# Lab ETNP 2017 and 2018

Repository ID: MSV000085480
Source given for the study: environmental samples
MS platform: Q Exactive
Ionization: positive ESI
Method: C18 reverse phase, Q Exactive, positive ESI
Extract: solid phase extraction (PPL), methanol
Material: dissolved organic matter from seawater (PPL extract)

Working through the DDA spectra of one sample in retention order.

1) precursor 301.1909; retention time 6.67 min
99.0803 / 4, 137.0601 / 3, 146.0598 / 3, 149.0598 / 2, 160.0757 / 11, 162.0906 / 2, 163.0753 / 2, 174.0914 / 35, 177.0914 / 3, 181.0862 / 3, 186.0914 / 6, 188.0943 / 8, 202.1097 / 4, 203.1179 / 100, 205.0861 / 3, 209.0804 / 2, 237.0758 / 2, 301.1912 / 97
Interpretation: Ion formula C18H25N2O2+; adduct and structure open.
Peak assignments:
160.0757: C10H10NO+
174.0914: C11H12NO+
186.0914: C12H12NO+
203.1179: C12H15N2O+
301.1912: C18H25N2O2+ precursor

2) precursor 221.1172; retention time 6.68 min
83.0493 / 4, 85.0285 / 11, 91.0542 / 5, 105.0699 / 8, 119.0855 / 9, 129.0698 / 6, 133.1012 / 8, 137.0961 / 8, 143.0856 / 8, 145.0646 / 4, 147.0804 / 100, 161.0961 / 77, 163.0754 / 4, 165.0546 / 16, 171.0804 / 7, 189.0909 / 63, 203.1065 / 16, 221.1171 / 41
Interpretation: Level 3: related to the [M+H-H2O]+ ion of Methyl jasmonate, CCC=CCC1C(=O)CCC1CC(=O)OC, with +O -H2 (+13.9793 Da). That gives C13H17O3+. Suggests CH2 oxidized to a carbonyl. The formula is firmer than the structure.
Peak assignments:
83.0493: C5H7O+
91.0542: C7H7+
105.0699: C8H9+
119.0855: C9H11+
129.0698: C10H9+
133.1012: C10H13+
145.0646: C10H9O+
147.0804: C10H11O+
161.0961: C11H13O+
165.0546: C9H9O3+
171.0804: C12H11O+
189.0909: C12H13O2+
203.1065: C13H15O2+
221.1171: C13H17O3+ precursor

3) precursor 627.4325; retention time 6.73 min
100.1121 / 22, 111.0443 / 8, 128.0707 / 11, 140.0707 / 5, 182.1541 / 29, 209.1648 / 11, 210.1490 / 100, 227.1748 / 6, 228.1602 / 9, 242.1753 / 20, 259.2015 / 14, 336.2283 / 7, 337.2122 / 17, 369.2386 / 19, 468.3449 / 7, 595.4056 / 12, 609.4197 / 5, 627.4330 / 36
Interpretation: Likely formula C32H58N4O8 ([M+H]+, ion C32H59N4O8+).
Peak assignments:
100.1121: C6H14N+
111.0443: C6H7O2+
128.0707: C6H10NO2+
140.0707: C7H10NO2+
182.1541: C11H20NO+
209.1648: C12H21N2O+
210.1490: C12H20NO2+
227.1748: C12H23N2O2+
228.1602: C12H22NO3+
242.1753: C13H24NO3+
259.2015: C13H27N2O3+
336.2283: C18H30N3O3+
337.2122: C18H29N2O4+
369.2386: C19H33N2O5+
595.4056: C31H55N4O7+
627.4330: C32H59N4O8+ precursor

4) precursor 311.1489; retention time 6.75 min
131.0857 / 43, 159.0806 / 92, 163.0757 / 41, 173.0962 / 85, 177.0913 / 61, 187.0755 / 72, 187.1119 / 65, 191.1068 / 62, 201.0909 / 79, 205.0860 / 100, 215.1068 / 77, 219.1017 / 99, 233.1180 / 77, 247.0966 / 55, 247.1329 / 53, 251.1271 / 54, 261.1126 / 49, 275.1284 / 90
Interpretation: Ion formula C16H23O6+; adduct and structure open.
Peak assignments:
131.0857: C10H11+
159.0806: C11H11O+
163.0757: C10H11O2+
173.0962: C12H13O+
177.0913: C11H13O2+
187.1119: C13H15O+
191.1068: C12H15O2+
201.0909: C13H13O2+
205.0860: C12H13O3+
215.1068: C14H15O2+
219.1017: C13H15O3+
233.1180: C14H17O3+
247.0966: C14H15O4+
247.1329: C15H19O3+
251.1271: C14H19O4+
261.1126: C15H17O4+
275.1284: C16H19O4+

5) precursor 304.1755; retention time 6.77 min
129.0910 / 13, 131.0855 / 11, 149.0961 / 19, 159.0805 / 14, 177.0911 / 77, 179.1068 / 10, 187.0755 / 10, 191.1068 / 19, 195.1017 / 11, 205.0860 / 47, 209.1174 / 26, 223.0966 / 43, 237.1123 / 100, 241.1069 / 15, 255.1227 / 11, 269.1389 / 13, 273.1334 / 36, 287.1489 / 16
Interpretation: Likely formula C14H22O6 ([M+NH4]+, ion C14H26NO6+).
Peak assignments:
129.0910: C7H13O2+
131.0855: C10H11+
149.0961: C10H13O+
159.0805: C11H11O+
177.0911: C11H13O2+
179.1068: C11H15O2+
187.0755: C12H11O2+
191.1068: C12H15O2+
195.1017: C11H15O3+
205.0860: C12H13O3+
209.1174: C12H17O3+
223.0966: C12H15O4+
237.1123: C13H17O4+
241.1069: C12H17O5+
255.1227: C13H19O5+
269.1389: C14H21O5+
273.1334: C13H21O6+
287.1489: C14H23O6+

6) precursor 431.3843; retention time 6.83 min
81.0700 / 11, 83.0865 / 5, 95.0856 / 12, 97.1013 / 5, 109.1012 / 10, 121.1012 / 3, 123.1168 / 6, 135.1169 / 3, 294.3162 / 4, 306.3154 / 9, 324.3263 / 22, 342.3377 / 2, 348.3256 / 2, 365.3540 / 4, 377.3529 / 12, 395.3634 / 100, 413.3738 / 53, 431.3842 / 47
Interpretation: Likely formula C24H50N2O4 ([M+H]+, ion C24H51N2O4+).
Peak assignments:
81.0700: C6H9+
83.0865: C6H11+
95.0856: C7H11+
97.1013: C7H13+
109.1012: C8H13+
123.1168: C9H15+
306.3154: C21H40N+
324.3263: C21H42NO+
377.3529: C24H45N2O+
395.3634: C24H47N2O2+
413.3738: C24H49N2O3+
431.3842: C24H51N2O4+ precursor

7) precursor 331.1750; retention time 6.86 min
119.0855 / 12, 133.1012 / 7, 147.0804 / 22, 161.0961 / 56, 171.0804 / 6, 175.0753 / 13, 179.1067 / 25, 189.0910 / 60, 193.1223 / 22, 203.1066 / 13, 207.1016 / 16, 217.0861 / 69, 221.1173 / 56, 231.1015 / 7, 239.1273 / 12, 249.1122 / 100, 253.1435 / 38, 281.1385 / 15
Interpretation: Likely formula C16H26O7 ([M+H]+, ion C16H27O7+).
Peak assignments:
119.0855: C9H11+
133.1012: C10H13+
147.0804: C10H11O+
161.0961: C11H13O+
171.0804: C12H11O+
175.0753: C11H11O2+
179.1067: C11H15O2+
193.1223: C12H17O2+
203.1066: C13H15O2+
217.0861: C13H13O3+
221.1173: C13H17O3+
231.1015: C14H15O3+
239.1273: C13H19O4+
249.1122: C14H17O4+
253.1435: C14H21O4+
281.1385: C15H21O5+

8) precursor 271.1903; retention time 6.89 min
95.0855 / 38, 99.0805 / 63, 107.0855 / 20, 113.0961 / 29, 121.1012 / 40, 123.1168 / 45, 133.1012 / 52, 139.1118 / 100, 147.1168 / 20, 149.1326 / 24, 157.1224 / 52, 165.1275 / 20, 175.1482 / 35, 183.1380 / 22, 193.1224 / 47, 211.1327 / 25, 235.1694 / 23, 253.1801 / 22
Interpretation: Ion formula C15H27O4+; adduct and structure open.
Peak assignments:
95.0855: C7H11+
99.0805: C6H11O+
107.0855: C8H11+
113.0961: C7H13O+
121.1012: C9H13+
123.1168: C9H15+
133.1012: C10H13+
139.1118: C9H15O+
147.1168: C11H15+
149.1326: C11H17+
157.1224: C9H17O2+
165.1275: C11H17O+
175.1482: C13H19+
183.1380: C11H19O2+
193.1224: C12H17O2+
211.1327: C12H19O3+
235.1694: C15H23O2+
253.1801: C15H25O3+

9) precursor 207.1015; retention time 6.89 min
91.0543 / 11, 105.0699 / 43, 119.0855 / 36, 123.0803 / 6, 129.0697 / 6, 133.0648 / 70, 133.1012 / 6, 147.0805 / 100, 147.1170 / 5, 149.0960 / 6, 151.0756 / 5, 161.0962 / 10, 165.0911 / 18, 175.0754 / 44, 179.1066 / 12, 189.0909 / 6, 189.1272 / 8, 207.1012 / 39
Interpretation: Ion formula C12H15O3+; adduct and structure open.
Peak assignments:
91.0543: C7H7+
105.0699: C8H9+
119.0855: C9H11+
123.0803: C8H11O+
129.0697: C10H9+
133.0648: C9H9O+
133.1012: C10H13+
147.0805: C10H11O+
149.0960: C10H13O+
151.0756: C9H11O2+
161.0962: C11H13O+
165.0911: C10H13O2+
175.0754: C11H11O2+
179.1066: C11H15O2+
189.0909: C12H13O2+
207.1012: C12H15O3+ precursor

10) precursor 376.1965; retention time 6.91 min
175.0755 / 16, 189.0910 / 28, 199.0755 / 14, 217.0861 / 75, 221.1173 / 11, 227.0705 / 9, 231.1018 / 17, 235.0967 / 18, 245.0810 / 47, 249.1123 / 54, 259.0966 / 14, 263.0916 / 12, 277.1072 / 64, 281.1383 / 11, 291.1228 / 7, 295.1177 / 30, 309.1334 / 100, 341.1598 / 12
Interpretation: Likely formula C17H26O8 ([M+NH4]+, ion C17H30NO8+). Class: Carboxylic acids and derivatives.
Peak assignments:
175.0755: C11H11O2+
189.0910: C12H13O2+
199.0755: C13H11O2+
231.1018: C14H15O3+
245.0810: C14H13O4+
249.1123: C14H17O4+
259.0966: C15H15O4+
263.0916: C14H15O5+
277.1072: C15H17O5+
281.1383: C15H21O5+
291.1228: C16H19O5+
295.1177: C15H19O6+
309.1334: C16H21O6+
341.1598: C17H25O7+

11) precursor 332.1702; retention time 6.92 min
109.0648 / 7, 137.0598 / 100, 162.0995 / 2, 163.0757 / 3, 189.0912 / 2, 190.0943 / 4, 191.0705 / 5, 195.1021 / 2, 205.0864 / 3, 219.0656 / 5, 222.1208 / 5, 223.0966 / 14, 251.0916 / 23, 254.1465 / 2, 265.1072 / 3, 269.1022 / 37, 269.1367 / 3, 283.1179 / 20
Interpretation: Likely formula C15H22O7 ([M+NH4]+, ion C15H26NO7+).
Peak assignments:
109.0648: C7H9O+
137.0598: C8H9O2+
219.0656: C12H11O4+
223.0966: C12H15O4+
251.0916: C13H15O5+
269.1022: C13H17O6+
283.1179: C14H19O6+

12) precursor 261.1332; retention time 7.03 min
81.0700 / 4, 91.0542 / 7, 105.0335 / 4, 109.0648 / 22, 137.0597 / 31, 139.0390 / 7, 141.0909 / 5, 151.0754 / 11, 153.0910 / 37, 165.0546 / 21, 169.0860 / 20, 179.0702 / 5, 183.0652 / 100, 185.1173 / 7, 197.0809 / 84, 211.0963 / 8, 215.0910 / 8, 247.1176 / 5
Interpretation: Likely formula C12H20O6 ([M+H]+, ion C12H21O6+).
Peak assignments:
91.0542: C7H7+
105.0335: C7H5O+
109.0648: C7H9O+
137.0597: C8H9O2+
139.0390: C7H7O3+
141.0909: C8H13O2+
151.0754: C9H11O2+
153.0910: C9H13O2+
165.0546: C9H9O3+
169.0860: C9H13O3+
179.0702: C10H11O3+
183.0652: C9H11O4+
185.1173: C10H17O3+
197.0809: C10H13O4+
211.0963: C11H15O4+
215.0910: C10H15O5+
247.1176: C11H19O6+

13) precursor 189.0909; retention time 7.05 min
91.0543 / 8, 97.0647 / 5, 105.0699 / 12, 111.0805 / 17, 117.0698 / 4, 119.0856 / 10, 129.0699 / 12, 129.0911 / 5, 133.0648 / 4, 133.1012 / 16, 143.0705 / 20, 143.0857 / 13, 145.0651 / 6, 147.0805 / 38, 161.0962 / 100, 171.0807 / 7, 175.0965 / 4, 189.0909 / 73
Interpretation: Ion formula C12H13O2+; adduct and structure open.
Peak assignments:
91.0543: C7H7+
97.0647: C6H9O+
105.0699: C8H9+
117.0698: C9H9+
119.0856: C9H11+
129.0699: C10H9+
133.1012: C10H13+
143.0857: C11H11+
145.0651: C10H9O+
147.0805: C10H11O+
161.0962: C11H13O+
171.0807: C12H11O+
189.0909: C12H13O2+ precursor

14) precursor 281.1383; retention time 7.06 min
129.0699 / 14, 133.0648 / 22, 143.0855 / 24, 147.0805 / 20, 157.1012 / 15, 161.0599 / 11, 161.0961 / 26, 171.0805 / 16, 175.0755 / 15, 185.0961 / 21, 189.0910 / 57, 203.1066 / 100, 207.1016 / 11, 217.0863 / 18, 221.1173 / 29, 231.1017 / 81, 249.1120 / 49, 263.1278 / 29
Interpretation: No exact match. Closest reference: a known compound, COC(=O)C1=CC(O)C23OOC1CC2(C)CCC3C(C)C ([M+H]+ 297.1697), shifted by -16.0313 (-CH4). Ion C15H21O5+, neutral C15H20O5. Treat the relationship as a lead only.
Peak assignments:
129.0699: C10H9+
143.0855: C11H11+
147.0805: C10H11O+
157.1012: C12H13+
161.0961: C11H13O+
171.0805: C12H11O+
185.0961: C13H13O+
189.0910: C12H13O2+
203.1066: C13H15O2+
207.1016: C12H15O3+
231.1017: C14H15O3+
249.1120: C14H17O4+
263.1278: C15H19O4+

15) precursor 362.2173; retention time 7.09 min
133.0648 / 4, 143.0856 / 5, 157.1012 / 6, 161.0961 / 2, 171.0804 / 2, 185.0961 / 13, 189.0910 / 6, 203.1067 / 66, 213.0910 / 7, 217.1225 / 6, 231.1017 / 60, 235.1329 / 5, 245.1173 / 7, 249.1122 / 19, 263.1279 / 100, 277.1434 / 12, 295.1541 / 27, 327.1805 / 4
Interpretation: Likely formula C17H28O7 ([M+NH4]+, ion C17H32NO7+).
Peak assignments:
133.0648: C9H9O+
143.0856: C11H11+
157.1012: C12H13+
185.0961: C13H13O+
189.0910: C12H13O2+
217.1225: C14H17O2+
231.1017: C14H15O3+
235.1329: C14H19O3+
245.1173: C15H17O3+
249.1122: C14H17O4+
263.1279: C15H19O4+
277.1434: C16H21O4+
295.1541: C16H23O5+
327.1805: C17H27O6+

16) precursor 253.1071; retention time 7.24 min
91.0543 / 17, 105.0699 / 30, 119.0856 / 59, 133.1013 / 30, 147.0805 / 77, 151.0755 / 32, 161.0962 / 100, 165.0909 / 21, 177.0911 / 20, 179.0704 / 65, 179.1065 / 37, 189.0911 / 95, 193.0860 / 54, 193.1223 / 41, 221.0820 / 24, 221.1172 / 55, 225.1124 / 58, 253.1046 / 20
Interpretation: Ion formula C13H17O5+; adduct and structure open.
Peak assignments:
91.0543: C7H7+
105.0699: C8H9+
119.0856: C9H11+
133.1013: C10H13+
147.0805: C10H11O+
151.0755: C9H11O2+
161.0962: C11H13O+
165.0909: C10H13O2+
177.0911: C11H13O2+
179.0704: C10H11O3+
179.1065: C11H15O2+
189.0911: C12H13O2+
193.0860: C11H13O3+
225.1124: C12H17O4+
253.1046: C13H17O5+ precursor

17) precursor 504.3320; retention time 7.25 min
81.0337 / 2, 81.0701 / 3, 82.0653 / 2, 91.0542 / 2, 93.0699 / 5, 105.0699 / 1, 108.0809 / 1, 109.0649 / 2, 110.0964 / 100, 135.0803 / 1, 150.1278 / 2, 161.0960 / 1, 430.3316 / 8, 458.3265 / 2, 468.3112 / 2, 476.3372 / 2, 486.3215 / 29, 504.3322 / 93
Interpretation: Ion formula C29H46NO6+; adduct and structure open.
Peak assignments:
93.0699: C7H9+
110.0964: C7H12N+
430.3316: C27H44NO3+
486.3215: C29H44NO5+
504.3322: C29H46NO6+ precursor

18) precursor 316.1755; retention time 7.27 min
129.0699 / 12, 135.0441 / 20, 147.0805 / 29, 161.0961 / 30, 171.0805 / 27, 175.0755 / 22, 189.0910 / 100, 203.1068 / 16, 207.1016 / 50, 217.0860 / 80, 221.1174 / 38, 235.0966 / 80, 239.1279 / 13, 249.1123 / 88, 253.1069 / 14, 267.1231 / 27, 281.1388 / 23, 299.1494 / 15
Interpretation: Likely formula C15H22O6 ([M+NH4]+, ion C15H26NO6+).
Peak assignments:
129.0699: C10H9+
135.0441: C8H7O2+
147.0805: C10H11O+
161.0961: C11H13O+
171.0805: C12H11O+
189.0910: C12H13O2+
203.1068: C13H15O2+
207.1016: C12H15O3+
217.0860: C13H13O3+
221.1174: C13H17O3+
235.0966: C13H15O4+
239.1279: C13H19O4+
249.1123: C14H17O4+
253.1069: C13H17O5+
267.1231: C14H19O5+
281.1388: C15H21O5+
299.1494: C15H23O6+

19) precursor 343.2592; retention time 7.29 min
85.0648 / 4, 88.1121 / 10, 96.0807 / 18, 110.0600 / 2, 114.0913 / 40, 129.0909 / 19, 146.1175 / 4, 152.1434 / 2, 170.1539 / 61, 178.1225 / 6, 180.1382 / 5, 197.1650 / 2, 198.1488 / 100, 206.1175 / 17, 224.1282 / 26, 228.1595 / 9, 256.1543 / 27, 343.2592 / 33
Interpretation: Ion formula C18H35N2O4+; adduct and structure open.
Peak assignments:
88.1121: C5H14N+
96.0807: C6H10N+
114.0913: C6H12NO+
129.0909: C7H13O2+
146.1175: C7H16NO2+
170.1539: C10H20NO+
178.1225: C11H16NO+
180.1382: C11H18NO+
198.1488: C11H20NO2+
228.1595: C12H22NO3+
256.1543: C13H22NO4+
343.2592: C18H35N2O4+ precursor

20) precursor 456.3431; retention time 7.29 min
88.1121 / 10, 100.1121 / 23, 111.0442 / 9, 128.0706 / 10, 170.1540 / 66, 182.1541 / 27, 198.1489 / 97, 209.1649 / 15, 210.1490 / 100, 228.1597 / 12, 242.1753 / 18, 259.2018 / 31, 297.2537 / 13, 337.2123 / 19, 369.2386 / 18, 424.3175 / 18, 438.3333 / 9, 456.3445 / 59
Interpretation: Likely formula C24H45N3O5 ([M+H]+, ion C24H46N3O5+).
Peak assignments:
88.1121: C5H14N+
100.1121: C6H14N+
111.0442: C6H7O2+
128.0706: C6H10NO2+
170.1540: C10H20NO+
182.1541: C11H20NO+
198.1489: C11H20NO2+
209.1649: C12H21N2O+
210.1490: C12H20NO2+
228.1597: C12H22NO3+
242.1753: C13H24NO3+
259.2018: C13H27N2O3+
297.2537: C17H33N2O2+
369.2386: C19H33N2O5+
424.3175: C23H42N3O4+
438.3333: C24H44N3O4+
456.3445: C24H46N3O5+ precursor

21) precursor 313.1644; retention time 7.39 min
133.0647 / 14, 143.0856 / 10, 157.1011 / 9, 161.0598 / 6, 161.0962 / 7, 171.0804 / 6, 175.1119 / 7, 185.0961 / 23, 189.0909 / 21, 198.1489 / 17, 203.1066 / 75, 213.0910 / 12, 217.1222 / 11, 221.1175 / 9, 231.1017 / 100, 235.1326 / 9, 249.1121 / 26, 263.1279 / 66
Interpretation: Ion formula C16H25O6+; adduct and structure open.
Peak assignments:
133.0647: C9H9O+
143.0856: C11H11+
157.1011: C12H13+
161.0598: C10H9O2+
161.0962: C11H13O+
171.0804: C12H11O+
175.1119: C12H15O+
185.0961: C13H13O+
203.1066: C13H15O2+
213.0910: C14H13O2+
217.1222: C14H17O2+
221.1175: C13H17O3+
231.1017: C14H15O3+
235.1326: C14H19O3+
249.1121: C14H17O4+
263.1279: C15H19O4+

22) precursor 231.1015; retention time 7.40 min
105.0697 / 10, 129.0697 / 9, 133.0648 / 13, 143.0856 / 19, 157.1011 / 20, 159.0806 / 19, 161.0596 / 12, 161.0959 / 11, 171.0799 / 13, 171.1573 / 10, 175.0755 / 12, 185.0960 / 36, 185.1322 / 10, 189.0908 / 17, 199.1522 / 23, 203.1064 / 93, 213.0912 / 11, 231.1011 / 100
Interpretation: Ion formula C14H15O3+; adduct and structure open.
Peak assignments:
105.0697: C8H9+
129.0697: C10H9+
133.0648: C9H9O+
143.0856: C11H11+
157.1011: C12H13+
159.0806: C11H11O+
161.0596: C10H9O2+
161.0959: C11H13O+
171.0799: C12H11O+
175.0755: C11H11O2+
185.0960: C13H13O+
189.0908: C12H13O2+
203.1064: C13H15O2+
213.0912: C14H13O2+
231.1011: C14H15O3+ precursor

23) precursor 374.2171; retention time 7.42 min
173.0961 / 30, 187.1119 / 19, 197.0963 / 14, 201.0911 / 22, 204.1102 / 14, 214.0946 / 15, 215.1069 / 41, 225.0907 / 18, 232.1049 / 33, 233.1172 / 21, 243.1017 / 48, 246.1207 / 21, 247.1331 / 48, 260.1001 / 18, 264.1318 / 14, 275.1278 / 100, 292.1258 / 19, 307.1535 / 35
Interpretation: Likely formula C18H28O7 ([M+NH4]+, ion C18H32NO7+).
Peak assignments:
173.0961: C12H13O+
187.1119: C13H15O+
197.0963: C14H13O+
201.0911: C13H13O2+
243.1017: C15H15O3+
247.1331: C15H19O3+
275.1278: C16H19O4+
307.1535: C17H23O5+

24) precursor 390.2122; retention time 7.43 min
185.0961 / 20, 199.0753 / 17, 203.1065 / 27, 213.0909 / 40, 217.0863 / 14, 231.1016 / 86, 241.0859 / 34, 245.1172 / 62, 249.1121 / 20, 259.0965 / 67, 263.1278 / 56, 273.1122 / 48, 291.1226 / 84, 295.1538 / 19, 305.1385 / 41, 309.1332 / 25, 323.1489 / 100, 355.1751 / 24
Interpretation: Likely formula C18H28O8 ([M+NH4]+, ion C18H32NO8+).
Peak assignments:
185.0961: C13H13O+
199.0753: C13H11O2+
203.1065: C13H15O2+
213.0909: C14H13O2+
245.1172: C15H17O3+
259.0965: C15H15O4+
263.1278: C15H19O4+
273.1122: C16H17O4+
291.1226: C16H19O5+
295.1538: C16H23O5+
305.1385: C17H21O5+
309.1332: C16H21O6+
323.1489: C17H23O6+
355.1751: C18H27O7+

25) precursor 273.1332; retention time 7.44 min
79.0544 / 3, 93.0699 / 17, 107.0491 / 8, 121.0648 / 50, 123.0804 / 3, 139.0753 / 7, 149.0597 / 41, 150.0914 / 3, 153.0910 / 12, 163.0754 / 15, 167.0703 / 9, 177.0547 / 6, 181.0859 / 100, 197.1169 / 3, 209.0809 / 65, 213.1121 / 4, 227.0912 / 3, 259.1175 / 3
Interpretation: Likely formula C13H20O6 ([M+H]+, ion C13H21O6+).
Peak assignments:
93.0699: C7H9+
107.0491: C7H7O+
121.0648: C8H9O+
139.0753: C8H11O2+
149.0597: C9H9O2+
153.0910: C9H13O2+
163.0754: C10H11O2+
167.0703: C9H11O3+
177.0547: C10H9O3+
181.0859: C10H13O3+
209.0809: C11H13O4+
Chance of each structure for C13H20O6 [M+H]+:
0.12 trimethyl (E)-hept-3-ene-1,1,7-tricarboxylate, COC(=O)CCCC=CCC(C(=O)OC)C(=O)OC
0.05 C=C(C(=O)OC)C(CCCCC(=O)OC)C(=O)OC (in silico)
0.83 not listed

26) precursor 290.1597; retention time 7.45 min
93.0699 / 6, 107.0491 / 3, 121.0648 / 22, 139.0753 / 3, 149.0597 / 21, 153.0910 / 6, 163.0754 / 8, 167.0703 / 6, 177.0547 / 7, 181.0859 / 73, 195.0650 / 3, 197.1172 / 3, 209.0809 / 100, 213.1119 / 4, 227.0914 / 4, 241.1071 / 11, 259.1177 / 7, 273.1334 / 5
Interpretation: Likely formula C13H20O6 ([M+NH4]+, ion C13H24NO6+).
Peak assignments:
93.0699: C7H9+
121.0648: C8H9O+
149.0597: C9H9O2+
153.0910: C9H13O2+
163.0754: C10H11O2+
177.0547: C10H9O3+
181.0859: C10H13O3+
209.0809: C11H13O4+
213.1119: C11H17O4+
227.0914: C11H15O5+
241.1071: C12H17O5+
259.1177: C12H19O6+
273.1334: C13H21O6+
Chance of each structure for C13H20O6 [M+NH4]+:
0.11 trimethyl hept-4-ene-1,1,7-tricarboxylate, COC(=O)CCC=CCCC(C(=O)OC)C(=O)OC
0.03 C=C(C(=O)OC)C(CCCCC(=O)OC)C(=O)OC (in silico)
0.86 not listed

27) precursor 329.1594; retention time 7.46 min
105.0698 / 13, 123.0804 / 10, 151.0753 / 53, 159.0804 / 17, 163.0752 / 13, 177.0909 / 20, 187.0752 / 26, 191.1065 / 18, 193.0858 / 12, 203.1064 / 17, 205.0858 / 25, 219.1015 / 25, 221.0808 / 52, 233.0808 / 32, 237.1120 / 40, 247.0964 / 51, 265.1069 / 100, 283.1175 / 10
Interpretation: Likely formula C16H24O7 ([M+H]+, ion C16H25O7+).
Peak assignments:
105.0698: C8H9+
123.0804: C8H11O+
151.0753: C9H11O2+
159.0804: C11H11O+
163.0752: C10H11O2+
177.0909: C11H13O2+
191.1065: C12H15O2+
193.0858: C11H13O3+
203.1064: C13H15O2+
219.1015: C13H15O3+
233.0808: C13H13O4+
237.1120: C13H17O4+
247.0964: C14H15O4+
265.1069: C14H17O5+
283.1175: C14H19O6+

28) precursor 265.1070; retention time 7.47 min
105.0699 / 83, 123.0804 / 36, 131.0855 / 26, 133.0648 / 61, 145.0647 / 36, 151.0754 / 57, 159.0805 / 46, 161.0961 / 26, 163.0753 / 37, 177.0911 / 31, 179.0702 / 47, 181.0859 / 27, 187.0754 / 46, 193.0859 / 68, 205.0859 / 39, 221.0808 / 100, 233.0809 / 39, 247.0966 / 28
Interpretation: Ion formula C14H17O5+; adduct and structure open.
Peak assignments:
105.0699: C8H9+
123.0804: C8H11O+
131.0855: C10H11+
133.0648: C9H9O+
145.0647: C10H9O+
151.0754: C9H11O2+
159.0805: C11H11O+
161.0961: C11H13O+
163.0753: C10H11O2+
177.0911: C11H13O2+
179.0702: C10H11O3+
181.0859: C10H13O3+
187.0754: C12H11O2+
193.0859: C11H13O3+
205.0859: C12H13O3+
221.0808: C12H13O4+
233.0809: C13H13O4+
247.0966: C14H15O4+

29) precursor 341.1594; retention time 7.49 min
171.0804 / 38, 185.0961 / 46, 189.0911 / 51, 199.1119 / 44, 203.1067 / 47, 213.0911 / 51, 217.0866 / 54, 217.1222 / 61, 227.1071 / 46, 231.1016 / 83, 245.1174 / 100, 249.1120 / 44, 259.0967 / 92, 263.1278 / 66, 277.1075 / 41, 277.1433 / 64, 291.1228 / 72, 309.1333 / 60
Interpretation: Likely formula C17H24O7 ([M+H]+, ion C17H25O7+).
Peak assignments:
171.0804: C12H11O+
185.0961: C13H13O+
189.0911: C12H13O2+
199.1119: C14H15O+
203.1067: C13H15O2+
213.0911: C14H13O2+
217.1222: C14H17O2+
227.1071: C15H15O2+
231.1016: C14H15O3+
245.1174: C15H17O3+
249.1120: C14H17O4+
259.0967: C15H15O4+
263.1278: C15H19O4+
277.1075: C15H17O5+
277.1433: C16H21O4+
291.1228: C16H19O5+
309.1333: C16H21O6+
